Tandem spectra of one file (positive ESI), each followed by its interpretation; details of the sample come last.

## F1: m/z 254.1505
109.0762;1.00[C6H9N2+]  153.0656;0.41[C7H9N2O2+]  126.1016;0.41[C6H12N3+]  195.1146;0.30  170.0920;0.27[C7H12N3O2+ (loss of C5H8O)]  254.1508;0.26[C12H20N3O3+ (precursor)]  84.0817;0.24[C5H10N+]  237.1237;0.20[C12H17N2O3+ (loss of NH3)]
96.0686;0.20  95.0610;0.15[C5H7N2+]  129.1030;0.15[C6H13N2O+]  84.0448;0.11[C4H6NO+]  135.0932;0.10  110.0727;0.09  210.1584;0.09  139.0880;0.08
208.1462;0.08  149.1075;0.08[C9H13N2+]
-> Likely formula C12H19N3O3 ([M+H]+, ion C12H20N3O3+). Likely class: Carboxylic acids and derivatives. (p = 0.94). Retention 0.5 min.
Possible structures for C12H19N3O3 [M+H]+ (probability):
- CCCCC(=O)NC(Cc1cncn1C)C(=O)O (in silico) 17%
- CC(C)CC(=O)NC(Cc1cncn1C)C(=O)O (in silico) 7%
- other 76%

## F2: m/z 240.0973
194.0924;1.00[C9H12N3O2+ (loss of CH2O2)]  176.0821;0.87[C9H10N3O+ (loss of CH2O2 + H2O)]  148.0864;0.56[C8H10N3+ (loss of C2H4O4)]  150.1021;0.34[C8H12N3+ (loss of C2H2O4)]  135.0554;0.29[C7H7N2O+]  240.0979;0.15[C10H14N3O4+ (precursor)]  121.0759;0.14[C7H9N2+]  136.0386;0.13[C7H6NO2+]
163.0738;0.12[C8H9N3O+•]  149.0930;0.11  177.0858;0.10  107.0607;0.10[C6H7N2+]  195.0951;0.09  109.0762;0.07[C6H9N2+]  110.0601;0.06[C6H8NO+]  135.0789;0.05
121.0280;0.05[C7H5O2+]  133.0647;0.05[C9H9O+]
-> Likely formula C10H13N3O4 ([M+H]+, ion C10H14N3O4+). (p = 0.94). Retention 0.6 min.

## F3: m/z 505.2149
231.0978;1.00[C9H15N2O5+]  259.0935;0.58[C10H15N2O6+]  502.3002;0.52  247.1295;0.46[C10H19N2O5+]  86.0972;0.38[C5H12N+]  102.0553;0.30[C4H8NO2+]  201.1232;0.27[C9H17N2O3+]  503.3022;0.25
167.0820;0.25[C8H11N2O2+]  213.0876;0.24[C9H13N2O4+]  241.0826;0.23[C10H13N2O5+]  195.0767;0.19[C9H11N2O3+]  229.0642;0.17[C17H9O+]  175.1188;0.17[C6H15N4O2+]  232.0995;0.16  215.1393;0.15[C10H19N2O3+]
229.1178;0.15[C10H17N2O4+]  197.1280;0.14[C10H17N2O2+]
-> Likely formula C20H32N4O11 ([M+H]+, ion C20H33N4O11+). (p = 0.98). Retention 0.7 min.
Possible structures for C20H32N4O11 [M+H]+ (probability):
- CC(C)CC(NC(=O)C(CCC(=O)O)NC(=O)C(N)CCC(=O)O)C(=O)NC(CC(=O)O)C(=O)O (in silico) 14%
- CCC(C)C(NC(=O)C(CCC(=O)O)NC(=O)C(N)CCC(=O)O)C(=O)NC(CC(=O)O)C(=O)O (in silico) 6%
- other 80%

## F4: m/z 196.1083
150.1028;1.00[C8H12N3+ (loss of CH2O2)]  109.0755;0.19[C6H9N2+ (loss of C3H5NO2)]  136.0867;0.14[C7H10N3+ (loss of C2H4O2)]  135.0786;0.13[C7H9N3+•]  122.0833;0.12[C7H10N2+•]  137.1027;0.10  151.1065;0.08  196.1066;0.06[C9H14N3O2+ (precursor)]
108.0678;0.06  121.0766;0.05[C7H9N2+ (loss of C2H5NO2)]  82.0650;0.04[C5H8N+]  133.0749;0.04  107.0603;0.04  123.0911;0.03  151.0748;0.03  80.0493;0.02
135.0444;0.02  179.0719;0.02
-> Likely formula C9H13N3O2 ([M+H]+, ion C9H14N3O2+). (p = 0.96). Retention 0.7 min.

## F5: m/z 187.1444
86.0969;1.00[C5H12N+]  128.1065;0.30[C7H14NO+ from *CCCCCNC(C)=O]  145.1330;0.24[C7H17N2O+ (loss of C2H2O)]  129.1103;0.06  69.0697;0.05[C5H9+]  87.1021;0.05  60.0462;0.04  126.0966;0.04
130.0665;0.04
-> N-(5-acetamidopentyl)acetamide, C9H18N2O2, [M+H]+, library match (level 2). SMILES CC(=O)NCCCCCNC(C)=O Stereochemistry is not determined. Retention 0.8 min.

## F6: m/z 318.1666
102.0551;1.00[C4H8NO2+]  141.0654;0.90[C6H9N2O2+]  159.0767;0.84[C6H11N2O3+]  84.0448;0.34[C4H6NO+]  132.1022;0.32[C6H14NO2+]  86.0971;0.28[C5H12N+]  197.1277;0.24[C10H17N2O2+]  124.0402;0.22[C6H6NO2+]
187.0721;0.14[C7H11N2O4+]  96.0441;0.14[C5H6NO+]  243.1336;0.13[C11H19N2O4+ (loss of C2H5NO2)]  142.0676;0.08  142.0499;0.07[C6H8NO3+]  114.0537;0.05  160.0797;0.05  141.1030;0.05[C7H13N2O+]
129.1007;0.05  85.0292;0.04[C4H5O2+]
-> Likely formula C13H23N3O6 ([M+H]+, ion C13H24N3O6+). (p = 0.99). Retention 0.8 min.
Possible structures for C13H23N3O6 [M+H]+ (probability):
- Gly-Glu-Leu, CC(C)CC(NC(=O)C(CCC(=O)O)NC(=O)CN)C(=O)O 12%
- Gly-Glu-Ile, CCC(C)C(NC(=O)C(CCC(=O)O)NC(=O)CN)C(=O)O 8%
- other 80%

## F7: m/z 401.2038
288.1192;1.00[C11H18N3O6+]  213.0870;0.51[C9H13N2O4+]  185.0907;0.50  70.0659;0.28[C4H8N+]  188.0712;0.24[C11H10NO2+]  183.1503;0.17[C10H19N2O+]  401.2053;0.12[C17H29N4O7+ (precursor)]  191.0614;0.11[C13H7N2+]
129.1025;0.10[C6H13N2O+]  289.1215;0.10  127.0870;0.09[C6H11N2O+]  158.0915;0.09[C6H12N3O2+]  167.0836;0.09  86.0964;0.08[C5H12N+]  196.0584;0.08  171.0778;0.08
84.0454;0.08[C4H6NO+]  270.1082;0.07[C11H16N3O5+]
-> Likely formula C17H28N4O7 ([M+H]+, ion C17H29N4O7+). (p = 0.96). Retention 0.8 min.

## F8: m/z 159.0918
130.0648;1.00[C9H8N+ (loss of CH3N)]  117.0567;0.92[C8H7N+•]  132.0812;0.63[C9H10N+ (loss of HCN)]  115.0539;0.61[C9H7+ (loss of CH4N2)]  142.0644;0.35[C10H8N+ (loss of NH3)]  131.0689;0.19  159.0913;0.18[C10H11N2+ (precursor)]  140.0490;0.14
116.0501;0.14[C8H6N+ (loss of C2H5N)]  143.0706;0.11  118.0603;0.11  103.0541;0.08[C8H7+ (loss of C2H4N2)]  133.0820;0.08  141.0568;0.07  105.0692;0.04[C8H9+ (loss of C2H2N2)]  128.0522;0.04
91.0537;0.04[C7H7+ (loss of C3H4N2)]  132.0448;0.04
-> Ion formula C10H11N2+; adduct and structure open. (p = 1.00). Retention 0.9 min.

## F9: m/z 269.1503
209.1287;1.00[C11H17N2O2+ (loss of C2H4O2)]  251.1391;0.36[C13H19N2O3+ (loss of H2O)]  269.1506;0.29[C13H21N2O4+ (precursor)]  109.0762;0.23[C6H9N2+]  151.0859;0.11[C8H11N2O+]  210.1315;0.10  101.0606;0.08[C5H9O2+]  252.1414;0.05
211.0264;0.05  223.1448;0.04  123.0909;0.03  193.0154;0.03  169.0997;0.02  83.0500;0.02  110.0779;0.02  149.1087;0.02
153.0562;0.02  120.0820;0.02
-> Likely formula C13H20N2O4 ([M+H]+, ion C13H21N2O4+). (p = 0.98). Retention 0.9 min.

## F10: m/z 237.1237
120.0807;1.00[C8H10N+]  103.0543;0.13[C8H7+]  166.0860;0.11[C9H12NO2+ (loss of C3H5NO)]  131.0476;0.06  121.0848;0.06  149.0607;0.02  93.0716;0.02  107.0465;0.01
162.0916;0.01
-> Likely formula C12H16N2O3 ([M+H]+, ion C12H17N2O3+). (p = 0.97). Retention 1.1 min.
Possible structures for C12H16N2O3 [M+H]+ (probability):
- 2-(ethylcarbamoylamino)-3-phenylpropanoic acid, CCNC(=O)NC(Cc1ccccc1)C(=O)O 14%
- Ala-phe, CC(N)C(=O)NC(Cc1ccccc1)C(=O)O 11%
- beta-Ala-Phe, NCCC(=O)NC(Cc1ccccc1)C(=O)O 5%
- other 70%

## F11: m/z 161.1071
144.0802;1.00[C10H10N+ (loss of NH3)]  143.0726;0.46[C10H9N+•]  115.0543;0.21[C9H7+ (loss of CH6N2)]  117.0686;0.20  145.0846;0.13  91.0542;0.08[C7H7+ (loss of C3H6N2)]  155.0597;0.07  116.0572;0.05
127.0524;0.05  142.0652;0.05  103.0550;0.04  128.0519;0.04  118.0759;0.02  132.0816;0.02  129.0583;0.02  118.0649;0.01
130.0688;0.01  146.0624;0.01
-> Ion formula C10H13N2+; adduct and structure open. (p = 1.00). Retention 1.2 min.

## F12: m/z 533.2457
126.0912;1.00[C7H12NO+]  189.1235;0.88[C8H17N2O3+]  84.0809;0.19[C5H10N+]  299.1242;0.16[C13H19N2O6+]  127.0933;0.12  281.1136;0.10[C13H17N2O5+]  143.1148;0.08  487.2452;0.07
190.1259;0.07  515.2358;0.05[C22H35N4O10+ (loss of H2O)]  317.1338;0.05[C13H21N2O7+]  300.1271;0.05  533.2470;0.04[C22H37N4O11+ (precursor)]  344.1461;0.04  257.1156;0.03  239.1039;0.03
129.1021;0.03  516.2402;0.03
-> Likely formula C22H36N4O11 ([M+H]+, ion C22H37N4O11+). (p = 0.97). Retention 1.6 min.
Possible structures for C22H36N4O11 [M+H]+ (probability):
- CC(=O)NCCCCC(NC(=O)CC(O)(CC(=O)NC(CCCCNC(C)=O)C(=O)O)C(=O)O)C(=O)O (in silico) 18%
- other 82%

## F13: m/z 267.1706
149.1073;1.00[C9H13N2+]  249.1602;0.86[C14H21N2O2+ (loss of H2O)]  203.1548;0.45[C13H19N2+ (loss of CH2O2 + H2O)]  150.1148;0.43[C9H14N2+•]  267.1712;0.20[C14H23N2O3+ (precursor)]  84.0804;0.18[C5H10N+]  231.1501;0.12[C14H19N2O+ (loss of 2 H2O)]  250.1647;0.11
126.0923;0.09[C7H12NO+]  162.1300;0.07  204.1567;0.06  151.1183;0.06  205.1715;0.04  130.0852;0.04  129.1044;0.04  120.0810;0.03
147.1138;0.02  177.1383;0.02
-> The ion is best explained as C14H23N2O3+. Retention 1.7 min.

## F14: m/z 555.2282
367.1107;1.00  211.1048;0.30  555.2271;0.27[C22H36N4NaO11+ (precursor)]  325.1023;0.22  368.1185;0.20  165.0991;0.12  166.0841;0.11[C7H13NNaO2+]  385.1216;0.08
323.1216;0.07  253.1143;0.07[C7H17N4O6+]  321.1033;0.06  349.0968;0.06[C9H18N4NaO9+]  295.1236;0.06  173.0894;0.05[C5H14N2NaO3+]
-> Likely formula C22H36N4O11 ([M+Na]+, ion C22H36N4NaO11+). (p = 0.94). Retention 1.7 min.
Possible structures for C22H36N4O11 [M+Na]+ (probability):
- CC(=O)NCCCCC(NC(=O)CC(O)(CC(=O)NC(CCCCNC(C)=O)C(=O)O)C(=O)O)C(=O)O (in silico) 20%
- other 80%

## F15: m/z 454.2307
213.1233;1.00[C10H17N2O3+]  214.1250;0.20  101.0721;0.18  242.1126;0.15[C10H16N3O4+]  181.0966;0.14[C9H13N2O2+]  70.0645;0.11[C4H8N+]  116.0701;0.10[C5H10NO2+]  114.0535;0.09
226.1187;0.06[C10H16N3O3+]  323.1644;0.06  211.1429;0.05
-> Likely formula C20H31N5O7 ([M+H]+, ion C20H32N5O7+). (p = 0.95). Retention 1.7 min.
Possible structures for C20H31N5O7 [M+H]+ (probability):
- CC(=O)NC(C)C(=O)NC(CCC(N)=O)C(=O)N1CCCC1C(=O)N1CCCC1C(=O)O (in silico) 20%
- other 80%

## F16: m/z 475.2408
187.1083;1.00[C8H15N2O3+]  229.1182;0.96[C10H17N2O4+]  247.1290;0.58[C10H19N2O5+]  148.0607;0.55[C5H10NO4+]  201.1237;0.54[C9H17N2O3+]  86.0967;0.31[C5H12N+]  215.1036;0.28[C9H15N2O4+]  183.1128;0.11[C9H15N2O2+]
130.0491;0.10[C5H8NO3+]  142.0866;0.10[C7H12NO2+]  188.1133;0.09  72.0827;0.09  230.1230;0.08  248.1300;0.08  202.1289;0.07  475.2420;0.06[C20H35N4O9+ (precursor)]
149.0659;0.06  216.1054;0.05
-> Likely formula C20H34N4O9 ([M+H]+, ion C20H35N4O9+). (p = 0.97). Retention 2.0 min.

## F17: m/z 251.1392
105.0701;1.00[C8H9+]  84.0443;0.15[C4H6NO+]  249.1588;0.11  110.0721;0.09  234.1117;0.09[C13H16NO3+ (loss of NH3)]  106.0772;0.07  122.0970;0.06[C8H12N+]  142.0636;0.04
-> Likely formula C13H18N2O3 ([M+H]+, ion C13H19N2O3+). (p = 0.94). Retention 2.1 min.
Possible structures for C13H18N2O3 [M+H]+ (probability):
- 2-amino-5-oxo-5-(2-phenylethylamino)pentanoic acid, NC(CCC(=O)NCCc1ccccc1)C(=O)O (in silico) 23%
- other 77%

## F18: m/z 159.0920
115.0539;1.00[C9H7+ (loss of CH4N2)]  142.0651;0.27[C10H8N+ (loss of NH3)]  116.0571;0.12  141.0589;0.09  117.0570;0.04  143.0704;0.03  130.0675;0.03  140.0485;0.02
-> Likely formula C10H10N2 ([M+H]+, ion C10H11N2+). (p = 1.00). Retention 2.3 min.

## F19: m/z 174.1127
86.0971;1.00[C5H12N+ (loss of C3H4O3)]  130.0648;0.48  87.1008;0.11  69.0689;0.06  103.0563;0.05
-> Likely formula C8H15NO3 ([M+H]+, ion C8H16NO3+). (p = 0.98). Retention 2.7 min.
Possible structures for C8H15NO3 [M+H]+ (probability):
- N-acetyl-l-leucine, CC(=O)NC(CC(C)C)C(=O)O 32%
- N-Acetyl-allo-isoleucine, CCC(C)C(NC(C)=O)C(=O)O 16%
- N-acetyl-d-norleucine, CCCCC(NC(C)=O)C(=O)O 6%
- other 46%

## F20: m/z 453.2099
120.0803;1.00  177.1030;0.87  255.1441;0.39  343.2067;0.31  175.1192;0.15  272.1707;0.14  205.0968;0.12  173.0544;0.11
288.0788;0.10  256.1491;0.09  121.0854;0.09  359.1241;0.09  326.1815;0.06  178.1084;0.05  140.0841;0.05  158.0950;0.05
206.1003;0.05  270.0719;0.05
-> Unknown. Retention 2.7 min.

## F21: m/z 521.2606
183.1497;1.00[C10H19N2O+]  311.1241;0.42[C14H19N2O6+]  136.0753;0.41[C8H10NO+]  211.1450;0.35[C11H19N2O2+]  521.2576;0.17[C25H37N4O8+ (precursor)]  184.1518;0.15  70.0658;0.14[C4H8N+]  249.1605;0.10[C14H21N2O2+]
312.1271;0.10  137.0789;0.06  277.1575;0.06  86.0981;0.05  148.0619;0.04  120.0818;0.04  293.1094;0.04  424.2093;0.03
84.0813;0.03  212.1441;0.03
-> Likely formula C25H36N4O8 ([M+H]+, ion C25H37N4O8+). (p = 0.99). Retention 2.9 min.
Possible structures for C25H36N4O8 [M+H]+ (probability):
- CCC(C)C(NC(=O)C1CCCN1)C(=O)NC(Cc1ccc(O)cc1)C(=O)NC(CCC(=O)O)C(=O)O (in silico) 15%
- CC(C)CC(NC(=O)C1CCCN1)C(=O)NC(Cc1ccc(O)cc1)C(=O)NC(CCC(=O)O)C(=O)O (in silico) 9%
- other 76%

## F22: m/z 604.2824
344.1454;1.00[C14H22N3O7+]  201.1229;0.37[C9H17N2O3+]  229.1183;0.30[C10H17N2O4+]  86.0966;0.22[C5H12N+]  345.1489;0.16  261.1446;0.14[C11H21N2O5+]  429.2343;0.11  148.0598;0.10[C5H10NO4+]
231.0612;0.08[C8H11N2O6+]  457.2289;0.07  604.2811;0.06[C25H42N5O12+ (precursor)]  411.2223;0.05  230.1217;0.05  316.1494;0.04[C13H22N3O6+]  183.1138;0.04[C9H15N2O2+]  202.1269;0.04
298.1388;0.04  376.1729;0.03
-> Likely formula C25H41N5O12 ([M+H]+, ion C25H42N5O12+). (p = 0.93). Retention 3.0 min.
Possible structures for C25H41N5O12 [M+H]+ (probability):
- CCC(C)C(N)C(=O)NC(CC(=O)O)C(=O)NC(CC(=O)O)C(=O)NC(C(=O)NC(CCC(=O)O)C(=O)O)C(C)CC (in silico) 7%
- CCC(C)C(NC(=O)C(CC(=O)O)NC(=O)C(CC(=O)O)NC(=O)C(N)CC(C)C)C(=O)NC(CCC(=O)O)C(=O)O (in silico) 5%
- other 88%

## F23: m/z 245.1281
185.1074;1.00[C12H13N2+ (loss of C2H4O2)]  186.1093;0.12  227.1174;0.12[C14H15N2O+ (loss of H2O)]  199.1224;0.04[C13H15N2+ (loss of CH2O2)]  245.1278;0.04[C14H17N2O2+ (precursor)]  91.0534;0.04  228.1218;0.02  144.0813;0.02
168.0824;0.01  158.0980;0.01
-> Ion formula C14H17N2O2+; adduct and structure open. (p = 1.00). Retention 3.0 min.

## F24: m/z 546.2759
344.1454;1.00[C14H22N3O7+]  201.1231;0.57[C9H17N2O3+]  86.0965;0.42[C5H12N+]  229.1180;0.37[C10H17N2O4+]  345.1479;0.20  231.0612;0.13[C8H11N2O6+]  203.1382;0.11[C9H19N2O3+]  245.0760;0.10[C9H13N2O6+]
429.2327;0.08[C19H33N4O7+]  129.1020;0.07[C6H13N2O+]  217.0805;0.07  202.1260;0.06  457.2306;0.06[C20H33N4O8+ (loss of C3H7NO2)]  183.1126;0.06[C9H15N2O2+]  203.0676;0.05[C7H11N2O5+]  230.1217;0.05
272.1590;0.05[C12H22N3O4+]  358.1613;0.05[C15H24N3O7+]
-> Likely formula C23H39N5O10 ([M+H]+, ion C23H40N5O10+). Likely class: Polypeptides. (p = 0.99). Retention 3.1 min.

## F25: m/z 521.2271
231.0969;1.00[C9H15N2O5+]  259.0920;0.65[C10H15N2O6+]  263.1419;0.33  86.0968;0.31[C5H12N+]  150.0577;0.31[C5H12NO2S+]  241.0821;0.29[C10H13N2O5+]  213.0865;0.28[C9H13N2O4+]  102.0549;0.21[C4H8NO2+]
195.0763;0.18[C9H11N2O3+]  167.0811;0.17[C8H11N2O2+]  201.1230;0.16[C9H17N2O3+]  215.1386;0.15[C10H19N2O3+]  300.1538;0.13  187.0716;0.12[C7H11N2O4+]  232.1008;0.11  159.0753;0.10
197.1282;0.09[C10H17N2O2+]  84.0442;0.09[C4H6NO+]
-> Likely formula C21H36N4O9S ([M+H]+, ion C21H37N4O9S+). (p = 0.96). Retention 3.2 min.
Possible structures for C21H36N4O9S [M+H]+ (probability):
- CSCCC(NC(=O)C(CC(C)C)NC(=O)C(CCC(=O)O)NC(=O)C(N)CCC(=O)O)C(=O)O (in silico) 10%
- CCC(C)C(NC(=O)C(CCC(=O)O)NC(=O)C(N)CCC(=O)O)C(=O)NC(CCSC)C(=O)O (in silico) 4%
- other 86%

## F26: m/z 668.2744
374.1178;1.00  245.0756;0.83  227.0658;0.53[C9H11N2O5+]  356.1076;0.38  217.0812;0.29[C8H13N2O5+]  102.0545;0.22[C4H8NO2+]  182.0800;0.18[C7H10N4O2+•]  328.1124;0.16
199.0710;0.16[C8H11N2O4+]  375.1232;0.15  487.2013;0.14  215.1396;0.13[C10H19N2O3+]  295.1627;0.13  346.1257;0.11[C13H20N3O8+]  243.1330;0.11  338.1000;0.09
357.1102;0.09  86.0958;0.09[C5H12N+]
-> Likely formula C29H41N5O13 ([M+H]+, ion C29H42N5O13+). (p = 0.91). Retention 3.3 min.

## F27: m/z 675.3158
215.1384;1.00[C10H19N2O3+]  473.1861;0.70  197.1279;0.53[C10H17N2O2+]  455.1750;0.50  340.1485;0.44  344.1434;0.40  225.1221;0.39  231.0604;0.36[C8H11N2O6+]
243.1327;0.32  409.1700;0.21  586.2694;0.20[C25H40N5O11+ (loss of C3H7NO2)]  558.2745;0.18  86.0965;0.18[C5H12N+]  474.1882;0.17  201.1219;0.14  203.1380;0.13
229.1166;0.13[C8H15N5O3+•]  358.1596;0.13
-> Likely formula C28H46N6O13 ([M+H]+, ion C28H47N6O13+). (p = 0.98). Retention 3.4 min.

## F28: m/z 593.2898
120.0804;1.00[C8H10N+]  143.1171;0.65[C7H15N2O+]  334.1375;0.57  201.0865;0.57[C8H13N2O4+]  205.0956;0.57  171.1123;0.43[C8H15N2O2+]  187.0703;0.42[C5H9N5O3+•]  423.1862;0.33[C19H27N4O7+]
276.1172;0.25[C8H16N6O5+•]  258.1077;0.17[C10H16N3O5+]  219.0950;0.16  177.1011;0.15[C8H11N5+•]  159.0759;0.15[C6H11N2O3+]  405.1753;0.13  335.1408;0.13  306.1430;0.12
375.1989;0.11[C14H27N6O6+]  121.0830;0.11
-> Likely formula C27H40N6O9 ([M+H]+, ion C27H41N6O9+). (p = 0.99). Retention 3.4 min.

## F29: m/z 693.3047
288.1173;1.00  293.1122;0.36  265.1163;0.26  401.1997;0.21  136.0749;0.16[C8H10NO+]  213.0846;0.14  289.1205;0.13  406.1953;0.06
693.3035;0.05[C31H45N6O12+ (precursor)]  185.0904;0.04  294.1145;0.04  70.0663;0.04  266.1210;0.03  245.0770;0.03  86.0958;0.03  244.1640;0.03
402.1976;0.03  191.0660;0.03
-> Likely formula C31H44N6O12 ([M+H]+, ion C31H45N6O12+). (p = 0.97). Retention 3.5 min.

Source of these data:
Source given for the study: food metagenome
MS platform: maXis
Sample: extract: ethanol; material: turkey; method: C18 reversed-phase UHPLC, maXis Impact, positive mode
Data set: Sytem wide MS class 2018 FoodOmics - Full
Tags: GFOP, MS course project, food, beverage, tomato, tea
